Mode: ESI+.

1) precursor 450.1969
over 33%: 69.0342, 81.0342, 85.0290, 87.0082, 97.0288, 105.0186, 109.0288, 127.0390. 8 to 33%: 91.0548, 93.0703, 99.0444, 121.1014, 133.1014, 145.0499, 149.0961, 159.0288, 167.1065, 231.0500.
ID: C19H32NO11+; most likely C19H28O11 as [M+NH4]+. No structure assigned. CE 27.5.
Peak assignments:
69.0342 C4H5O+
81.0342 C5H5O+
85.0290 C4H5O2+
87.0082 C3H3O3+
91.0548 C7H7+
93.0703 C7H9+
97.0288 C5H5O2+
99.0444 C5H7O2+
105.0186 C3H5O4+
109.0288 C6H5O2+
121.1014 C9H13+
127.0390 C6H7O3+
133.1014 C10H13+
145.0499 C6H9O4+
149.0961 C10H13O+
159.0288 C6H7O5+
167.1065 C10H15O2+
231.0500 C9H11O7+

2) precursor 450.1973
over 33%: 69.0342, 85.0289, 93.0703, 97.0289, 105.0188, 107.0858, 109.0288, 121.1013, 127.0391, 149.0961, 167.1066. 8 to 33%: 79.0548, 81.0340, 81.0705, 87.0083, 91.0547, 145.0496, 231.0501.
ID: Ion formula C19H32NO11+; adduct and structure open. CE 27.5.
Peak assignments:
69.0342 C4H5O+
79.0548 C6H7+
81.0340 C5H5O+
81.0705 C6H9+
85.0289 C4H5O2+
87.0083 C3H3O3+
91.0547 C7H7+
93.0703 C7H9+
97.0289 C5H5O2+
105.0188 C3H5O4+
107.0858 C8H11+
109.0288 C6H5O2+
121.1013 C9H13+
127.0391 C6H7O3+
145.0496 C6H9O4+
149.0961 C10H13O+
167.1066 C10H15O2+
231.0501 C9H11O7+

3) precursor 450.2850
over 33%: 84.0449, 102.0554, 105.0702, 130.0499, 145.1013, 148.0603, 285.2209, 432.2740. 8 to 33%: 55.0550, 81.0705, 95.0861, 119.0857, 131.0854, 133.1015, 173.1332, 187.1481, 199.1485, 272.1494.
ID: Level 3: related to the [M+H-H2O]+ ion of Glutamate conjugated chenodeoxycholic acid, CC(CCC(=O)NC(CCC(=O)O)C(=O)O)C1CCC2C3C(O)CC4CC(O)CCC4(C)C3CCC12C, with -C4H6 (-54.0470 Da). That gives C25H40NO6+. The scaffold is a hypothesis. CE 27.5.
Peak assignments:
55.0550 C4H7+
81.0705 C6H9+
84.0449 C4H6NO+
95.0861 C7H11+
102.0554 C4H8NO2+
105.0702 C8H9+
119.0857 C9H11+
130.0499 C5H8NO3+
131.0854 C10H11+
133.1015 C10H13+
145.1013 C11H13+
148.0603 C5H10NO4+
173.1332 C13H17+
187.1481 C14H19+
199.1485 C15H19+
285.2209 C20H29O+
432.2740 C25H38NO5+

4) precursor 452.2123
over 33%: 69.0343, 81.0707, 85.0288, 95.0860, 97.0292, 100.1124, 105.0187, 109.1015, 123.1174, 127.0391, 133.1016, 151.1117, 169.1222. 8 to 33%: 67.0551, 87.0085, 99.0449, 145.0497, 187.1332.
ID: Ion formula C19H34NO11+; adduct and structure open. CE 27.5.
Peak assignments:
67.0551 C5H7+
69.0343 C4H5O+
81.0707 C6H9+
85.0288 C4H5O2+
87.0085 C3H3O3+
95.0860 C7H11+
97.0292 C5H5O2+
99.0449 C5H7O2+
105.0187 C3H5O4+
109.1015 C8H13+
123.1174 C9H15+
127.0391 C6H7O3+
133.1016 C10H13+
145.0497 C6H9O4+
151.1117 C10H15O+
169.1222 C10H17O2+
187.1332 C10H19O3+

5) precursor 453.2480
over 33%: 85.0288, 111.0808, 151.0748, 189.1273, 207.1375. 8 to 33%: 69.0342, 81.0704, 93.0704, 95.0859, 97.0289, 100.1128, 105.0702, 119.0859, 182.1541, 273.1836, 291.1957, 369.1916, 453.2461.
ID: Ion formula C24H37O8+; adduct and structure open. CE 27.5.
Peak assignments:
69.0342 C4H5O+
81.0704 C6H9+
85.0288 C4H5O2+
93.0704 C7H9+
95.0859 C7H11+
97.0289 C5H5O2+
105.0702 C8H9+
111.0808 C7H11O+
119.0859 C9H11+
151.0748 C9H11O2+
189.1273 C13H17O+
207.1375 C13H19O2+
291.1957 C18H27O3+
369.1916 C19H29O7+
453.2461 C24H37O8+ (precursor)

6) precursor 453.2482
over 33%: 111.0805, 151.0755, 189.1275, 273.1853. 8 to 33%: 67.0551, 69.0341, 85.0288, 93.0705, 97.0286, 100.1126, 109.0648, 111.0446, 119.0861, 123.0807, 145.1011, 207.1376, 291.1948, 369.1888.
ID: Ion formula C24H37O8+; adduct and structure open. CE 27.5.
Peak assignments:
67.0551 C5H7+
69.0341 C4H5O+
85.0288 C4H5O2+
93.0705 C7H9+
97.0286 C5H5O2+
109.0648 C7H9O+
111.0446 C6H7O2+
111.0805 C7H11O+
119.0861 C9H11+
123.0807 C8H11O+
145.1011 C11H13+
151.0755 C9H11O2+
189.1275 C13H17O+
207.1376 C13H19O2+
273.1853 C18H25O2+

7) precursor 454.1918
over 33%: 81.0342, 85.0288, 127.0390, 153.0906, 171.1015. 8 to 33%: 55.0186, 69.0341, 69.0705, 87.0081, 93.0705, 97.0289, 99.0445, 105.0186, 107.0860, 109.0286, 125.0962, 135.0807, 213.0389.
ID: C18H32NO12+; most likely C18H28O12 as [M+NH4]+. No structure assigned. CE 27.5.
Peak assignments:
55.0186 C3H3O+
69.0341 C4H5O+
69.0705 C5H9+
81.0342 C5H5O+
85.0288 C4H5O2+
87.0081 C3H3O3+
93.0705 C7H9+
97.0289 C5H5O2+
99.0445 C5H7O2+
105.0186 C3H5O4+
107.0860 C8H11+
109.0286 C6H5O2+
125.0962 C8H13O+
127.0390 C6H7O3+
135.0807 C9H11O+
153.0906 C9H13O2+
171.1015 C9H15O3+
213.0389 C9H9O6+

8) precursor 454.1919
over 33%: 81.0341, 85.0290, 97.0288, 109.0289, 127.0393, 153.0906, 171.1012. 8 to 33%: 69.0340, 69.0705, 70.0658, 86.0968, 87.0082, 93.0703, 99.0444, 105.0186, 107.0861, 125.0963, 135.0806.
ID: C18H32NO12+; most likely C18H28O12 as [M+NH4]+. No structure assigned. CE 27.5.
Peak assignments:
69.0340 C4H5O+
69.0705 C5H9+
81.0341 C5H5O+
85.0290 C4H5O2+
87.0082 C3H3O3+
93.0703 C7H9+
97.0288 C5H5O2+
99.0444 C5H7O2+
105.0186 C3H5O4+
107.0861 C8H11+
109.0289 C6H5O2+
125.0963 C8H13O+
127.0393 C6H7O3+
135.0806 C9H11O+
153.0906 C9H13O2+
171.1012 C9H15O3+

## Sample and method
Study organism: Physcomitrium patens
MS platform: Q Exactive
Title: Reference metabolome of Physcomitrium patens, several tissues, redundant spectra removed
